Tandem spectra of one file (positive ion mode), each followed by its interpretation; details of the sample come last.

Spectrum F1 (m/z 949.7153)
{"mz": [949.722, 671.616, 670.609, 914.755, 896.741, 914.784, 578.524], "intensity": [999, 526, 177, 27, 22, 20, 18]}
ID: No annotation. Eluted at 8.4 min.

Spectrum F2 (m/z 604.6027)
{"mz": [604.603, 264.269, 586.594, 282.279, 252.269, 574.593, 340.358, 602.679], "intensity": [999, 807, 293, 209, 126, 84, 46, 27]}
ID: Ion formula C40H78NO2+; adduct and structure open. Likely class: Sphingolipids. Eluted at 8.4 min.
Peak assignments: 252.269: C17H34N+; 264.269: C18H34N+; 282.279: C18H36NO+; 340.358: C22H46NO+; 574.593: C39H76NO+ loss of CH2O; 586.594: C40H76NO+ loss of H2O; 604.603: C40H78NO2+ precursor

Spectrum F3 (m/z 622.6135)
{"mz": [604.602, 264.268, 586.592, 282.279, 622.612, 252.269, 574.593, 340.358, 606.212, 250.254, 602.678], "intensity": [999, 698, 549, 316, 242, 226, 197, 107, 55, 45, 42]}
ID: Cer 18:1;O2/22:0, C40H79NO3, [M+H]+; ceramide by its class-specific fragments. Eluted at 8.4 min.
Peak assignments: 250.254: C17H32N+; 252.269: C17H34N+; 264.268: C18H34N+; 282.279: C18H36NO+; 340.358: C22H46NO+; 574.593: C39H76NO+ loss of CH4O2; 586.592: C40H76NO+ loss of 2 H2O; 604.602: C40H78NO2+ loss of H2O; 622.612: C40H80NO3+ precursor

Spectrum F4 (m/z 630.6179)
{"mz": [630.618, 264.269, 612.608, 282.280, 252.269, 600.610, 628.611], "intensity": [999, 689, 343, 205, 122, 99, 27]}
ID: Ion formula C42H80NO2+; adduct and structure open. Likely class: Sphingolipids. Eluted at 8.4 min.
Peak assignments: 252.269: C17H34N+; 264.269: C18H34N+; 282.280: C18H36NO+; 600.610: C41H78NO+ loss of CH2O; 612.608: C42H78NO+ loss of H2O

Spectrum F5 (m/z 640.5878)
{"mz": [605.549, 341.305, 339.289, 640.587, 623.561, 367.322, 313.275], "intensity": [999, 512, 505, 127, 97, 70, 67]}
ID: Fragments are those of a diacylglycerol. Mass fits DG 18:0_18:1, C39H74O5, as [M+NH4]+. Chain lengths come from the fragments; sn-positions and double-bond positions are open. Eluted at 8.4 min.
Peak assignments: 313.275: C19H37O3+; 339.289: C21H39O3+; 341.305: C21H41O3+; 367.322: C23H43O3+; 605.549: C39H73O4+ loss of H2O + NH3; 623.561: C39H75O5+ loss of NH3; 640.587: C39H78NO5+ precursor

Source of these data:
Method: QTOF positive mode
Run type: pooled QC
Data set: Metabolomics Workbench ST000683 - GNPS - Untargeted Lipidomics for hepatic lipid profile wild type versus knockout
